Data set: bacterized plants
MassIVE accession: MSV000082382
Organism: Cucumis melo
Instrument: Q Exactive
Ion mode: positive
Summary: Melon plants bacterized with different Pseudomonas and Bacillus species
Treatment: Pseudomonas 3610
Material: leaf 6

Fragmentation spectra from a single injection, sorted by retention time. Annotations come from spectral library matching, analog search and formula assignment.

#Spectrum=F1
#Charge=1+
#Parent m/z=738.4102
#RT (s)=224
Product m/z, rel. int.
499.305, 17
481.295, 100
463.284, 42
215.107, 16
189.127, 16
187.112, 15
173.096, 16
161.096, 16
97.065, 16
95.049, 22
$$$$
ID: [M+NH4]+ of C38H56O13. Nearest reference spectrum Cucurbitacin B 2-O-beta-D-glucoside, CC(=O)OC(C)(C)C=CC(=O)C(C)(O)C1C(O)CC2(C)C3CC=C4C(CC(OC5OC(CO)C(O)C(O)C5O)C(=O)C4(C)C)C3(C)C(=O)CC12C; the fit is partial, so an isomer is as likely. Compound class: Lipids and lipid-like molecules > Steroids and steroid derivatives.
Assigned peaks: 95.049 C6H7O+; 97.065 C6H9O+; 161.096 C11H13O+; 187.112 C13H15O+; 189.127 C13H17O+; 481.295 C30H41O5+

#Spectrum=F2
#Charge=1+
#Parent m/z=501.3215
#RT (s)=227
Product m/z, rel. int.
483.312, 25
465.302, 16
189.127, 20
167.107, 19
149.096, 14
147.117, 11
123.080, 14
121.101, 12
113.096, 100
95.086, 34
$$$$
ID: Level 3: related to the [M+H-H2O]+ ion of Cucurbitacin IIb, CC(C)(O)CCC(=O)C(C)(O)C1C(O)CC2(C)C3CC=C4C(CC(O)C(O)C4(C)C)C3(C)C(=O)CC12C, with -H2 (-2.0157 Da). (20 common, 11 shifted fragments) Ion formula C30H45O6+. The formula is firmer than the structure.
Assigned peaks: 95.086 C7H11+; 113.096 C7H13O+; 121.101 C9H13+; 123.080 C8H11O+; 149.096 C10H13O+; 167.107 C10H15O2+; 189.127 C13H17O+; 465.302 C30H41O4+ loss of 2 H2O; 483.312 C30H43O5+ loss of H2O

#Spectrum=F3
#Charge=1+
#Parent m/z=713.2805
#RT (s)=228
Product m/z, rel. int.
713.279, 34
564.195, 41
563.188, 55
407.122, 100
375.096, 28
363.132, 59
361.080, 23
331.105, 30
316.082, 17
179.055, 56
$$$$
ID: No confident match or formula.

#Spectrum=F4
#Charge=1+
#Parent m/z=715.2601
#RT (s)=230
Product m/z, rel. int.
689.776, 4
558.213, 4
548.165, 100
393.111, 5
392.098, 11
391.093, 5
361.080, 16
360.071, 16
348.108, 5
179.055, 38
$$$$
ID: No annotation.

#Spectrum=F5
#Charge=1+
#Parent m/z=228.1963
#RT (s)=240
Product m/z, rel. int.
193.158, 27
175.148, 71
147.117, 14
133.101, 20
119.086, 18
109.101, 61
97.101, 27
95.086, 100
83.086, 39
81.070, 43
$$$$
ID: Ion formula C13H26NO2+; adduct and structure open. Class: Fatty Acyls.
Assigned peaks: 81.070 C6H9+; 83.086 C6H11+; 95.086 C7H11+; 97.101 C7H13+; 109.101 C8H13+; 119.086 C9H11+; 133.101 C10H13+ loss of C3H13NO2; 147.117 C11H15+ loss of C2H11NO2; 175.148 C13H19+ loss of 2 H2O + NH3; 193.158 C13H21O+ loss of H2O + NH3

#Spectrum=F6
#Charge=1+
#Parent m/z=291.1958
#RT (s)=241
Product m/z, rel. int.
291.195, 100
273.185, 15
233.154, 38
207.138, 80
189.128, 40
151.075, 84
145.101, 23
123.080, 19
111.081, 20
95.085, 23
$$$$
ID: Ion formula C18H27O3+; adduct and structure open.
Assigned peaks: 95.085 C7H11+; 111.081 C7H11O+; 123.080 C8H11O+; 145.101 C11H13+; 151.075 C9H11O2+; 189.128 C13H17O+; 207.138 C13H19O2+ loss of C5H8O; 233.154 C15H21O2+ loss of C3H6O; 273.185 C18H25O2+ loss of H2O; 291.195 C18H27O3+ (precursor)

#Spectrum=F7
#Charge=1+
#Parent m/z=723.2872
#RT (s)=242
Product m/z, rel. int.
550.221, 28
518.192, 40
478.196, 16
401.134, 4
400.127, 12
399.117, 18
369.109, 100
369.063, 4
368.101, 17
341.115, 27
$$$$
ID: Unassigned.

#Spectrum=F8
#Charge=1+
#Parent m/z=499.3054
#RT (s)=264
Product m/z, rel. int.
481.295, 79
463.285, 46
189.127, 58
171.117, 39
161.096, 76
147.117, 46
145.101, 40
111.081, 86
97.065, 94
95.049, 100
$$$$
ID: Ion formula C30H43O6+; adduct and structure open. Class: Steroids and steroid derivatives.
Assigned peaks: 95.049 C6H7O+; 97.065 C6H9O+; 111.081 C7H11O+; 145.101 C11H13+; 147.117 C11H15+; 161.096 C11H13O+; 171.117 C13H15+; 189.127 C13H17O+; 463.285 C30H39O4+ loss of 2 H2O; 481.295 C30H41O5+ loss of H2O

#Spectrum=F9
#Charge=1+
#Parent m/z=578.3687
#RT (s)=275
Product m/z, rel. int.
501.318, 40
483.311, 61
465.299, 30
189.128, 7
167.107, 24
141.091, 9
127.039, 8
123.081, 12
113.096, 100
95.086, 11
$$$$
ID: Putatively Dihydrocucurbitacin b (C32H48O8, [M+NH4]+): CC(=O)OC(C)(C)CCC(=O)C(C)(O)C1C(O)CC2(C)C3CC=C4C(CC(O)C(=O)C4(C)C)C3(C)C(=O)CC12C A positional isomer or stereoisomer could give the same spectrum. Belongs to Steroids and steroid derivatives.
Assigned peaks: 113.096 C7H13O+; 141.091 C8H13O2+; 167.107 C10H15O2+; 189.128 C13H17O+; 465.299 C30H41O4+; 483.311 C30H43O5+ loss of C2H9NO3

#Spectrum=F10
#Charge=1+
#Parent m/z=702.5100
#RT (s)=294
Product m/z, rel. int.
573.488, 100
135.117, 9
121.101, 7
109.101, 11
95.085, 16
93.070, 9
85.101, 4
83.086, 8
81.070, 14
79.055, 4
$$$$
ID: Ion formula C38H73NO8P+; adduct and structure open. Class: Glycerophospholipids.
Assigned peaks: 79.055 C6H7+; 81.070 C6H9+; 83.086 C6H11+; 85.101 C6H13+; 93.070 C7H9+; 95.085 C7H11+; 109.101 C8H13+; 121.101 C9H13+; 135.117 C10H15+; 573.488 C37H65O4+

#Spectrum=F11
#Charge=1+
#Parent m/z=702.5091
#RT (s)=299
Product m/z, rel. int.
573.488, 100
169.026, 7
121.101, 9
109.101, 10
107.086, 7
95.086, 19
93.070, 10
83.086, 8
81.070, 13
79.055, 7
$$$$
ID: Ion formula C38H73NO8P+; adduct and structure open. Class: Glycerophospholipids.
Assigned peaks: 79.055 C6H7+; 81.070 C6H9+; 83.086 C6H11+; 93.070 C7H9+; 95.086 C7H11+; 107.086 C8H11+; 109.101 C8H13+; 121.101 C9H13+; 169.026 C4H10O5P+; 573.488 C37H65O4+

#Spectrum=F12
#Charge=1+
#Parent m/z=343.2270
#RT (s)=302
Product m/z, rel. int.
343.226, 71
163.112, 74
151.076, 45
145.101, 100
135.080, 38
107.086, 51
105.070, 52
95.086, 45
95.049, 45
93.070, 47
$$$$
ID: Ion formula C22H31O3+; adduct and structure open.
Assigned peaks: 93.070 C7H9+; 95.049 C6H7O+; 95.086 C7H11+; 105.070 C8H9+; 107.086 C8H11+; 135.080 C9H11O+; 145.101 C11H13+; 151.076 C9H11O2+; 163.112 C11H15O+; 343.226 C22H31O3+ (precursor)

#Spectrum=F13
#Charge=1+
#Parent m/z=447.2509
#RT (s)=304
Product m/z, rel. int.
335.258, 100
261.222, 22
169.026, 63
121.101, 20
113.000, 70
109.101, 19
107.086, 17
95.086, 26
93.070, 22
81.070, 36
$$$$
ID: C22H40O7P+; most likely C22H39O7P as [M+H]+. No structure assigned. Class: Glycerophospholipids.
Ranked candidates for C22H39O7P [M+H]+: 11% CCC=CCC=CCC=CCCCCCCCC(=O)OCC(O)COP(=O)(O)OC (in silico); 4% CCC=CCC=CCC=CCCCCCCCC(=O)OC(CO)COP(=O)(O)OC (in silico); 85% other
Assigned peaks: 81.070 C6H9+; 93.070 C7H9+; 95.086 C7H11+; 107.086 C8H11+; 109.101 C8H13+; 113.000 CH6O4P+; 121.101 C9H13+; 169.026 C4H10O5P+; 261.222 C18H29O+; 335.258 C21H35O3+

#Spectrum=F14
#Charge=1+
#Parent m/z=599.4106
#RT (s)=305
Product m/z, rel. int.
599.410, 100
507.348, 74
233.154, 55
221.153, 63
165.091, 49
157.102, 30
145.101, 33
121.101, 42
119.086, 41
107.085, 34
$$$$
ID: Ion formula C40H55O4+; adduct and structure open. Class: Prenol lipids.
Assigned peaks: 107.085 C8H11+; 119.086 C9H11+; 121.101 C9H13+; 145.101 C11H13+; 157.102 C12H13+; 165.091 C10H13O2+; 221.153 C14H21O2+; 233.154 C15H21O2+; 507.348 C33H47O4+ loss of C7H8; 599.410 C40H55O4+ (precursor)

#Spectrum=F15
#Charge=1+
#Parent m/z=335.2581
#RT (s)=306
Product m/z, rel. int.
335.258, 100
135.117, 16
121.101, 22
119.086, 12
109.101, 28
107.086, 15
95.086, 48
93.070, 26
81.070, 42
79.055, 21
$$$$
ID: Ion formula C21H35O3+; adduct and structure open.
Assigned peaks: 79.055 C6H7+; 81.070 C6H9+; 93.070 C7H9+; 95.086 C7H11+; 107.086 C8H11+; 109.101 C8H13+; 119.086 C9H11+; 121.101 C9H13+; 135.117 C10H15+; 335.258 C21H35O3+ (precursor)

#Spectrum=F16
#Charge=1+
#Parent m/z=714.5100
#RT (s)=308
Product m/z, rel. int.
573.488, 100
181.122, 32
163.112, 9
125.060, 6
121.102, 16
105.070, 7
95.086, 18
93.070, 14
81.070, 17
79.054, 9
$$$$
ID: PE 34:3, C39H72NO8P, [M+H]+; phosphatidylethanolamine by its class-specific fragments.
Assigned peaks: 79.054 C6H7+; 81.070 C6H9+; 93.070 C7H9+; 95.086 C7H11+; 105.070 C8H9+; 121.102 C9H13+; 125.060 C7H9O2+; 163.112 C11H15O+; 181.122 C11H17O2+; 573.488 C37H65O4+

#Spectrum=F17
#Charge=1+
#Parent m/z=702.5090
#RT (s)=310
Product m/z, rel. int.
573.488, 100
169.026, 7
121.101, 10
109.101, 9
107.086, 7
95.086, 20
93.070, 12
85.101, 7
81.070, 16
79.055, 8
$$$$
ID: Ion formula C38H73NO8P+; adduct and structure open. Class: Glycerophospholipids.
Assigned peaks: 79.055 C6H7+; 81.070 C6H9+; 85.101 C6H13+; 93.070 C7H9+; 95.086 C7H11+; 107.086 C8H11+; 109.101 C8H13+; 121.101 C9H13+; 169.026 C4H10O5P+; 573.488 C37H65O4+

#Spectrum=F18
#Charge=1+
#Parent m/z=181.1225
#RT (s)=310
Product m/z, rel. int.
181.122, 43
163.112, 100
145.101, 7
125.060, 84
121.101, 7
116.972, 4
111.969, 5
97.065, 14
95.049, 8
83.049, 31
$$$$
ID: Ion formula C11H17O2+; adduct and structure open.
Assigned peaks: 83.049 C5H7O+ loss of C6H10O; 95.049 C6H7O+ loss of C5H10O; 97.065 C6H9O+ loss of C5H8O; 121.101 C9H13+ loss of C2H4O2; 125.060 C7H9O2+ loss of C4H8; 145.101 C11H13+ loss of 2 H2O; 163.112 C11H15O+ loss of H2O; 181.122 C11H17O2+ (precursor)

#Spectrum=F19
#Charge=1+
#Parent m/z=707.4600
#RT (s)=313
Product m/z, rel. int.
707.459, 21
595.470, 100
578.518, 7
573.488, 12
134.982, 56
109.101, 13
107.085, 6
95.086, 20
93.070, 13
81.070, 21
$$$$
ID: C38H69NaO8P+; most likely C38H69O8P as [M+Na]+. No structure assigned. Class: Glycerophospholipids.
Ranked candidates for C38H69O8P [M+Na]+: 30% CCC=CCC=CCC=CCCCCCCCC(=O)OC(COC(=O)CCCCCCCCCCCCCCC)COP(=O)(O)OC; 4% CCC=CCC=CCC=CCCCCCCCC(=O)OCC(COP(=O)(O)OC)OC(=O)CCCCCCCCCCCCCCC (in silico); 3% CCCCC=CCC=CCCCCCCCC(=O)OC(COC(=O)CCCCCCCC=CCCCCCCC)COP(=O)(O)OC; 63% other
Assigned peaks: 81.070 C6H9+; 93.070 C7H9+; 95.086 C7H11+; 107.085 C8H11+; 109.101 C8H13+; 134.982 CH5NaO4P+; 707.459 C38H69NaO8P+ (precursor)

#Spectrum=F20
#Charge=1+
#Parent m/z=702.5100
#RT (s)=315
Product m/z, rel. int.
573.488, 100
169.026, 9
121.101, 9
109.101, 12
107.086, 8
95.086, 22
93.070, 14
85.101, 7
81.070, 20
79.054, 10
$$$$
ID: Ion formula C38H73NO8P+; adduct and structure open. Class: Glycerophospholipids.
Assigned peaks: 79.054 C6H7+; 81.070 C6H9+; 85.101 C6H13+; 93.070 C7H9+; 95.086 C7H11+; 107.086 C8H11+; 109.101 C8H13+; 121.101 C9H13+; 169.026 C4H10O5P+; 573.488 C37H65O4+

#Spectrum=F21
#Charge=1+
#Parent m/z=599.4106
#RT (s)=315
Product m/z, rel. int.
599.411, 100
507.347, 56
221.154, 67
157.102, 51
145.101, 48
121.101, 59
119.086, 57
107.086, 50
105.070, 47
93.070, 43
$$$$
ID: Ion formula C40H55O4+; adduct and structure open. Class: Prenol lipids.
Assigned peaks: 93.070 C7H9+; 105.070 C8H9+; 107.086 C8H11+; 119.086 C9H11+; 121.101 C9H13+; 145.101 C11H13+; 157.102 C12H13+; 221.154 C14H21O2+; 507.347 C33H47O4+ loss of C7H8; 599.411 C40H55O4+ (precursor)

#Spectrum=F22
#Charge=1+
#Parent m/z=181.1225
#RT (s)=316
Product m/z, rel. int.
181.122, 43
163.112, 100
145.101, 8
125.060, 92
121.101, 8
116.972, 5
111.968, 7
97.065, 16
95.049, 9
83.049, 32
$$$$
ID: Ion formula C11H17O2+; adduct and structure open.
Assigned peaks: 83.049 C5H7O+ loss of C6H10O; 95.049 C6H7O+ loss of C5H10O; 97.065 C6H9O+ loss of C5H8O; 121.101 C9H13+ loss of C2H4O2; 125.060 C7H9O2+ loss of C4H8; 145.101 C11H13+ loss of 2 H2O; 163.112 C11H15O+ loss of H2O; 181.122 C11H17O2+ (precursor)

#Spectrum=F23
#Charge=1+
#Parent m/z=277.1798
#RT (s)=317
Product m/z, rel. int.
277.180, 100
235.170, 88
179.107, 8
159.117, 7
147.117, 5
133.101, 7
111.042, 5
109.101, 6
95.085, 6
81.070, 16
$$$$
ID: Ion formula C17H25O3+; adduct and structure open.
Ranked candidates for C17H24O3 [M+H]+: 18% C=C1C(C2C(CCC(C)=O)C2(C)C)=CCC1OC(C)=O; 5% Onchidal, C=C1CCCC(C)(C)C1CC=C(C=O)C=COC(C)=O; 77% other
Assigned peaks: 81.070 C6H9+; 95.085 C7H11+; 109.101 C8H13+; 133.101 C10H13+; 147.117 C11H15+; 159.117 C12H15+; 179.107 C11H15O2+ loss of C6H10O; 235.170 C15H23O2+ loss of C2H2O; 277.180 C17H25O3+ (precursor)

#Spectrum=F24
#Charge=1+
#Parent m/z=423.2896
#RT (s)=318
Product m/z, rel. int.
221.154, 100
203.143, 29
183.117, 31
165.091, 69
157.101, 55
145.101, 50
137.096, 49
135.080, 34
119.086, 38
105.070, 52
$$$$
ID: Ion formula C28H39O3+; adduct and structure open.
Assigned peaks: 105.070 C8H9+; 119.086 C9H11+; 135.080 C9H11O+; 137.096 C9H13O+; 145.101 C11H13+; 157.101 C12H13+; 165.091 C10H13O2+; 183.117 C14H15+; 203.143 C14H19O+; 221.154 C14H21O2+

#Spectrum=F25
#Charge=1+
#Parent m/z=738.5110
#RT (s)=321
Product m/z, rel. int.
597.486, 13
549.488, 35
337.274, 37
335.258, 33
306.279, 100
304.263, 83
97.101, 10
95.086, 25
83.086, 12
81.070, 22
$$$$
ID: C41H73NO8P+; most likely C41H72NO8P as [M+H]+. No structure assigned. Class: Glycerophospholipids.
Ranked candidates for C41H72NO8P [M+H]+: 30% CCC=CCC=CCC=CCCCCCCCC(=O)OCC(O)COP(=O)(O)OCCNC(=O)CCCCCCCC=CCC=CCCCCC; 70% other
Assigned peaks: 81.070 C6H9+; 83.086 C6H11+; 95.086 C7H11+; 97.101 C7H13+; 304.263 C20H34NO+; 306.279 C20H36NO+; 335.258 C21H35O3+; 337.274 C21H37O3+; 549.488 C35H65O4+

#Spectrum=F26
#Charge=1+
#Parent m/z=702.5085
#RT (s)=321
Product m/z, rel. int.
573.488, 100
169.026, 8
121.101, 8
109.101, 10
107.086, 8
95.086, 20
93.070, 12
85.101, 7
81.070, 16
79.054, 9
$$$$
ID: Ion formula C38H73NO8P+; adduct and structure open. Class: Glycerophospholipids.
Assigned peaks: 79.054 C6H7+; 81.070 C6H9+; 85.101 C6H13+; 93.070 C7H9+; 95.086 C7H11+; 107.086 C8H11+; 109.101 C8H13+; 121.101 C9H13+; 169.026 C4H10O5P+; 573.488 C37H65O4+

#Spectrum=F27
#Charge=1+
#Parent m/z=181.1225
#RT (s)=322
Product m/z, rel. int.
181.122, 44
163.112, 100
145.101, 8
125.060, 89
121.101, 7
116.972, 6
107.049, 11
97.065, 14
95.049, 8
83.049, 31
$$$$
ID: Ion formula C11H17O2+; adduct and structure open.
Assigned peaks: 83.049 C5H7O+ loss of C6H10O; 95.049 C6H7O+ loss of C5H10O; 97.065 C6H9O+ loss of C5H8O; 107.049 C7H7O+ loss of C4H10O; 121.101 C9H13+ loss of C2H4O2; 125.060 C7H9O2+ loss of C4H8; 145.101 C11H13+ loss of 2 H2O; 163.112 C11H15O+ loss of H2O; 181.122 C11H17O2+ (precursor)

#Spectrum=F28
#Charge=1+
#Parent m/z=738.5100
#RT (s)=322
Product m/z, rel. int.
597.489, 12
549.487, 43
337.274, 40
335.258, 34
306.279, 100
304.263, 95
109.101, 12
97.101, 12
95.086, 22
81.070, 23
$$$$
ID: C41H73NO8P+; most likely C41H72NO8P as [M+H]+. No structure assigned. Class: Glycerophospholipids.
Ranked candidates for C41H72NO8P [M+H]+: 30% CCC=CCC=CCC=CCCCCCCCC(=O)OCC(O)COP(=O)(O)OCCNC(=O)CCCCCCCC=CCC=CCCCCC; 70% other
Assigned peaks: 81.070 C6H9+; 95.086 C7H11+; 97.101 C7H13+; 109.101 C8H13+; 304.263 C20H34NO+; 306.279 C20H36NO+; 335.258 C21H35O3+; 337.274 C21H37O3+; 549.487 C35H65O4+; 597.489 C39H65O4+

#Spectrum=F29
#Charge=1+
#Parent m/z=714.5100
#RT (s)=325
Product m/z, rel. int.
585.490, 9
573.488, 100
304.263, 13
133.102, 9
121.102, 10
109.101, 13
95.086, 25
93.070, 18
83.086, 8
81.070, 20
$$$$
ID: Ion formula C39H73NO8P+; adduct and structure open. Class: Glycerophospholipids.
Assigned peaks: 81.070 C6H9+; 83.086 C6H11+; 93.070 C7H9+; 95.086 C7H11+; 109.101 C8H13+; 121.102 C9H13+; 133.102 C10H13+; 304.263 C20H34NO+; 573.488 C37H65O4+; 585.490 C38H65O4+

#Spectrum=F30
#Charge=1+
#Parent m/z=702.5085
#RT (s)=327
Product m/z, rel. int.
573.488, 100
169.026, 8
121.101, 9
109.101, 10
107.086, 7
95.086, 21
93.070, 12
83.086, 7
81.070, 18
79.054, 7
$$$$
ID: Ion formula C38H73NO8P+; adduct and structure open. Class: Glycerophospholipids.
Assigned peaks: 79.054 C6H7+; 81.070 C6H9+; 83.086 C6H11+; 93.070 C7H9+; 95.086 C7H11+; 107.086 C8H11+; 109.101 C8H13+; 121.101 C9H13+; 169.026 C4H10O5P+; 573.488 C37H65O4+
